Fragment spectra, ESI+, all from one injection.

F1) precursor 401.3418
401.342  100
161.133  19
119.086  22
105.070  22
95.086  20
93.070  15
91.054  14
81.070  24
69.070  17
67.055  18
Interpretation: Composition C27H45O2+; not identified further. Estimated probability 0.98. Observed at 6.5 min.
Fragment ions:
- m/z 401.342 C27H45O2+ precursor
- m/z 161.133 C12H17+
- m/z 119.086 C9H11+
- m/z 105.070 C8H9+
- m/z 95.086 C7H11+
- m/z 93.070 C7H9+
- m/z 91.054 C7H7+
- m/z 81.070 C6H9+
- m/z 69.070 C5H9+
- m/z 67.055 C5H7+

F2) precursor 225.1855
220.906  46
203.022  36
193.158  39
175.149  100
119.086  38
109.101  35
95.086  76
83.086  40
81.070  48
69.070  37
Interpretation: Composition C14H25O2+; not identified further. Estimated probability 0.98. Observed at 6.5 min.
Fragment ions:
- m/z 193.158 C13H21O+ (CH4O lost)
- m/z 175.149 C13H19+ (CH6O2 lost)
- m/z 119.086 C9H11+
- m/z 109.101 C8H13+
- m/z 95.086 C7H11+
- m/z 83.086 C6H11+
- m/z 81.070 C6H9+
- m/z 69.070 C5H9+

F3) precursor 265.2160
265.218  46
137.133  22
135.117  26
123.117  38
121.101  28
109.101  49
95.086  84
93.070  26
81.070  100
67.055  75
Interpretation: Composition C17H29O2+; not identified further. Likely class: Fatty Acyls. Estimated probability 1.00. Observed at 6.6 min.
Fragment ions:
- m/z 265.218 C17H29O2+ precursor
- m/z 137.133 C10H17+
- m/z 135.117 C10H15+
- m/z 123.117 C9H15+
- m/z 121.101 C9H13+
- m/z 109.101 C8H13+
- m/z 95.086 C7H11+
- m/z 93.070 C7H9+
- m/z 81.070 C6H9+
- m/z 67.055 C5H7+

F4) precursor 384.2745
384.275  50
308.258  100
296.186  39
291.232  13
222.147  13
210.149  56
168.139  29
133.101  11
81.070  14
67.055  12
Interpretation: Composition C21H38NO5+; not identified further. Estimated probability 0.96. Observed at 6.6 min.
Fragment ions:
- m/z 384.275 C21H38NO5+ precursor
- m/z 308.258 C19H34NO2+ (C2H4O3 lost)
- m/z 296.186 C16H26NO4+ (C5H12O lost)
- m/z 291.232 C19H31O2+ (C2H7NO3 lost)
- m/z 210.149 C12H20NO2+
- m/z 168.139 C10H18NO+
- m/z 133.101 C10H13+
- m/z 81.070 C6H9+
- m/z 67.055 C5H7+

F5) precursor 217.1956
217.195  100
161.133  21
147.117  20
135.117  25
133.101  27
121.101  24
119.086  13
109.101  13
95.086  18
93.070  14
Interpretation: Composition C16H25+; not identified further. Estimated probability 1.00. Observed at 6.6 min.
Fragment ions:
- m/z 217.195 C16H25+ precursor
- m/z 161.133 C12H17+ (C4H8 lost)
- m/z 147.117 C11H15+ (C5H10 lost)
- m/z 135.117 C10H15+ (C6H10 lost)
- m/z 133.101 C10H13+ (C6H12 lost)
- m/z 121.101 C9H13+ (C7H12 lost)
- m/z 119.086 C9H11+ (C7H14 lost)
- m/z 109.101 C8H13+
- m/z 95.086 C7H11+
- m/z 93.070 C7H9+

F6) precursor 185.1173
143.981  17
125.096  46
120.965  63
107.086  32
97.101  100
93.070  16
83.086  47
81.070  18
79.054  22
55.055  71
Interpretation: Composition C10H17O3+; not identified further. Estimated probability 1.00. Observed at 6.7 min.
Fragment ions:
- m/z 125.096 C8H13O+ (C2H4O2 lost)
- m/z 107.086 C8H11+ (C2H6O3 lost)
- m/z 97.101 C7H13+ (C3H4O3 lost)
- m/z 93.070 C7H9+ (C3H8O3 lost)
- m/z 83.086 C6H11+
- m/z 81.070 C6H9+
- m/z 79.054 C6H7+
- m/z 55.055 C4H7+

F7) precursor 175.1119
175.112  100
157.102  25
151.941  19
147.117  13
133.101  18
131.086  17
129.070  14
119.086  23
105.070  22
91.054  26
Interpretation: Composition C12H15O+; not identified further. Estimated probability 1.00. Observed at 6.7 min.
Fragment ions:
- m/z 175.112 C12H15O+ precursor
- m/z 157.102 C12H13+ (H2O lost)
- m/z 147.117 C11H15+ (CO lost)
- m/z 133.101 C10H13+ (C2H2O lost)
- m/z 131.086 C10H11+ (C2H4O lost)
- m/z 129.070 C10H9+ (C2H6O lost)
- m/z 119.086 C9H11+ (C3H4O lost)
- m/z 105.070 C8H9+ (C4H6O lost)
- m/z 91.054 C7H7+ (C5H8O lost)

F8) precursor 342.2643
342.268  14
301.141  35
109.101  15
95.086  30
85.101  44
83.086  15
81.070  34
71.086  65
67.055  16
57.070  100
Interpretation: Tentative composition C19H36NO4+. This ion alone may not settle the call. Estimated probability 0.57. Observed at 6.8 min.
Fragment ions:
- m/z 109.101 C8H13+
- m/z 95.086 C7H11+
- m/z 85.101 C6H13+
- m/z 83.086 C6H11+
- m/z 81.070 C6H9+
- m/z 71.086 C5H11+
- m/z 67.055 C5H7+
- m/z 57.070 C4H9+

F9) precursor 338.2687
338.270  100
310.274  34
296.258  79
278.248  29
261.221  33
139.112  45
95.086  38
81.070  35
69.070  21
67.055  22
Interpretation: Composition C20H36NO3+; not identified further. Estimated probability 0.99. Observed at 6.8 min.
Fragment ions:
- m/z 338.270 C20H36NO3+ precursor
- m/z 310.274 C19H36NO2+ (CO lost)
- m/z 296.258 C18H34NO2+ (C2H2O lost)
- m/z 278.248 C18H32NO+ (C2H4O2 lost)
- m/z 261.221 C18H29O+ (C2H7NO2 lost)
- m/z 139.112 C9H15O+
- m/z 95.086 C7H11+
- m/z 81.070 C6H9+
- m/z 69.070 C5H9+
- m/z 67.055 C5H7+

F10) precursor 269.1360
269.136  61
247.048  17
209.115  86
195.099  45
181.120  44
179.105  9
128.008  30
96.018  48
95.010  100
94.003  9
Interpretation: Ion C12H22NaO5+, likely [M+Na]+ of C12H22O5; structure open. Estimated probability 0.91. Observed at 6.8 min.
Fragment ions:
- m/z 269.136 C12H22NaO5+ precursor
- m/z 209.115 C10H18NaO3+ (C2H4O2 lost)
- m/z 195.099 C9H16NaO3+ (C3H6O2 lost)
- m/z 181.120 C9H18NaO2+ (C3H4O3 lost)
- m/z 179.105 C9H16NaO2+ (C3H6O3 lost)
- m/z 95.010 C3H4NaO2+

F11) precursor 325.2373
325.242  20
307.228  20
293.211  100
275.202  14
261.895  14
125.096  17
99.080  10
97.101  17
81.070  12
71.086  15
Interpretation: Composition C19H33O4+; not identified further. Likely class: Fatty Acyls. Estimated probability 1.00. Observed at 6.9 min.
Fragment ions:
- m/z 307.228 C19H31O3+ (H2O lost)
- m/z 293.211 C18H29O3+ (CH4O lost)
- m/z 275.202 C18H27O2+ (CH6O2 lost)
- m/z 125.096 C8H13O+
- m/z 99.080 C6H11O+
- m/z 97.101 C7H13+
- m/z 81.070 C6H9+
- m/z 71.086 C5H11+

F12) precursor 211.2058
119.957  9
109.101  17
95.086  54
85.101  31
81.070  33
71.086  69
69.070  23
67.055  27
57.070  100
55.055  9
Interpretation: Composition C14H27O+; not identified further. Likely class: Fatty Acyls. Estimated probability 1.00. Observed at 6.9 min.
Fragment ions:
- m/z 109.101 C8H13+
- m/z 95.086 C7H11+
- m/z 85.101 C6H13+
- m/z 81.070 C6H9+
- m/z 71.086 C5H11+
- m/z 69.070 C5H9+
- m/z 67.055 C5H7+
- m/z 57.070 C4H9+
- m/z 55.055 C4H7+

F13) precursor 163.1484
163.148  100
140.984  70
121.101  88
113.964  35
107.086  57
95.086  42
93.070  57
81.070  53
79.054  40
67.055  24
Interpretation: Composition C12H19+; not identified further. Estimated probability 0.99. Observed at 6.9 min.
Fragment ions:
- m/z 163.148 C12H19+ precursor
- m/z 121.101 C9H13+ (C3H6 lost)
- m/z 107.086 C8H11+ (C4H8 lost)
- m/z 95.086 C7H11+ (C5H8 lost)
- m/z 93.070 C7H9+ (C5H10 lost)
- m/z 81.070 C6H9+ (C6H10 lost)
- m/z 79.054 C6H7+ (C6H12 lost)
- m/z 67.055 C5H7+ (C7H12 lost)

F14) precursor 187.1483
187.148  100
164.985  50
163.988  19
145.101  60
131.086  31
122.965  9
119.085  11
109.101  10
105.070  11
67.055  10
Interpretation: Composition C14H19+; not identified further. This ion alone may not settle the call. Estimated probability 0.98. Observed at 6.9 min.
Fragment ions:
- m/z 187.148 C14H19+ precursor
- m/z 145.101 C11H13+ (C3H6 lost)
- m/z 131.086 C10H11+ (C4H8 lost)
- m/z 119.085 C9H11+ (C5H8 lost)
- m/z 109.101 C8H13+ (C6H6 lost)
- m/z 105.070 C8H9+ (C6H10 lost)
- m/z 67.055 C5H7+

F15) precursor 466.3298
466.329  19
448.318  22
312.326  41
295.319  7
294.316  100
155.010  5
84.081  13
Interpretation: Ion C23H49NO6P+, likely [M+H]+ of C23H48NO6P; structure open. Likely class: Glycerophospholipids. Estimated probability 0.96. Observed at 7.0 min.
Fragment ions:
- m/z 466.329 C23H49NO6P+ precursor
- m/z 448.318 C23H47NO5P+ (H2O lost)
- m/z 312.326 C20H42NO+
- m/z 294.316 C20H40N+
- m/z 155.010 C3H8O5P+
- m/z 84.081 C5H10N+

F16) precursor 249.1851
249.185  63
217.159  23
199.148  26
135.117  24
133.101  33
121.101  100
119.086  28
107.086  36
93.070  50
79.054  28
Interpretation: Composition C16H25O2+; not identified further. Estimated probability 1.00. Observed at 7.1 min.
Fragment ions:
- m/z 249.185 C16H25O2+ precursor
- m/z 217.159 C15H21O+ (CH4O lost)
- m/z 199.148 C15H19+ (CH6O2 lost)
- m/z 135.117 C10H15+
- m/z 133.101 C10H13+
- m/z 121.101 C9H13+
- m/z 119.086 C9H11+
- m/z 107.086 C8H11+
- m/z 93.070 C7H9+
- m/z 79.054 C6H7+

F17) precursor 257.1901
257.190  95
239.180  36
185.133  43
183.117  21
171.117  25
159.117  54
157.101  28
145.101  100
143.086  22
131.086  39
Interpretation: Composition C18H25O+; not identified further. Estimated probability 1.00. Observed at 7.1 min.
Fragment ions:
- m/z 257.190 C18H25O+ precursor
- m/z 239.180 C18H23+ (H2O lost)
- m/z 185.133 C14H17+ (C4H8O lost)
- m/z 183.117 C14H15+ (C4H10O lost)
- m/z 171.117 C13H15+ (C5H10O lost)
- m/z 159.117 C12H15+ (C6H10O lost)
- m/z 157.101 C12H13+
- m/z 145.101 C11H13+
- m/z 143.086 C11H11+
- m/z 131.086 C10H11+

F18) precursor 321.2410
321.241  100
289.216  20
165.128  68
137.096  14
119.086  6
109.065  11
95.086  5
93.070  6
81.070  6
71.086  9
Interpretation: Composition C20H33O3+; not identified further. Estimated probability 0.92. Observed at 7.1 min.
Fragment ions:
- m/z 321.241 C20H33O3+ precursor
- m/z 289.216 C19H29O2+ (CH4O lost)
- m/z 165.128 C11H17O+
- m/z 137.096 C9H13O+
- m/z 119.086 C9H11+
- m/z 109.065 C7H9O+
- m/z 95.086 C7H11+
- m/z 93.070 C7H9+
- m/z 81.070 C6H9+
- m/z 71.086 C5H11+
Chance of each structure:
- methyl (E)-9-(3-methyl-5-pentylfuran-2-yl)non-8-enoate, CCCCCc1cc(C)c(C=CCCCCCCC(=O)OC)o1 as [M+H]+, p=0.27
- methyl 9-hydroxy-9-(3-methyl-5-pentylfuran-2-yl)nonanoate, CCCCCc1cc(C)c(C(O)CCCCCCCC(=O)OC)o1 as [M+H-H2O]+, p=0.06
- other, p=0.67

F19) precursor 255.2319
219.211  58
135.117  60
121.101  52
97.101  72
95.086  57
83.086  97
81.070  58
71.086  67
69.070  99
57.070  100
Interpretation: Composition C16H31O2+; not identified further. Likely class: Fatty Acyls. Estimated probability 1.00. Observed at 7.1 min.
Fragment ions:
- m/z 219.211 C16H27+ (2 H2O lost)
- m/z 135.117 C10H15+
- m/z 121.101 C9H13+
- m/z 97.101 C7H13+
- m/z 95.086 C7H11+
- m/z 83.086 C6H11+
- m/z 81.070 C6H9+
- m/z 71.086 C5H11+
- m/z 69.070 C5H9+
- m/z 57.070 C4H9+

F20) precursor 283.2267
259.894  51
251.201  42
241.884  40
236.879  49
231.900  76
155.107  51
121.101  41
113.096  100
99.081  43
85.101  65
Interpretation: Composition C17H31O3+; not identified further. This ion alone may not settle the call. Estimated probability 0.92. Observed at 7.1 min.
Fragment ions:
- m/z 251.201 C16H27O2+ (CH4O lost)
- m/z 155.107 C9H15O2+
- m/z 121.101 C9H13+
- m/z 113.096 C7H13O+
- m/z 99.081 C6H11O+
- m/z 85.101 C6H13+

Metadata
Sample origin: Mus musculus
Mass spectrometer: Q Exactive
Study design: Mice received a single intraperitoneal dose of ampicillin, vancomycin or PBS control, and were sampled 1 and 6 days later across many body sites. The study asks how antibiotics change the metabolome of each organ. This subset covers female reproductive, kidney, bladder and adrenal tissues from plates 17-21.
Sex: female
Method: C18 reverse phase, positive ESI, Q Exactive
Material: uterus
Extract: methanol-water (1:1)
Project: ABX 3D Mouse Plates 17-21
Accession: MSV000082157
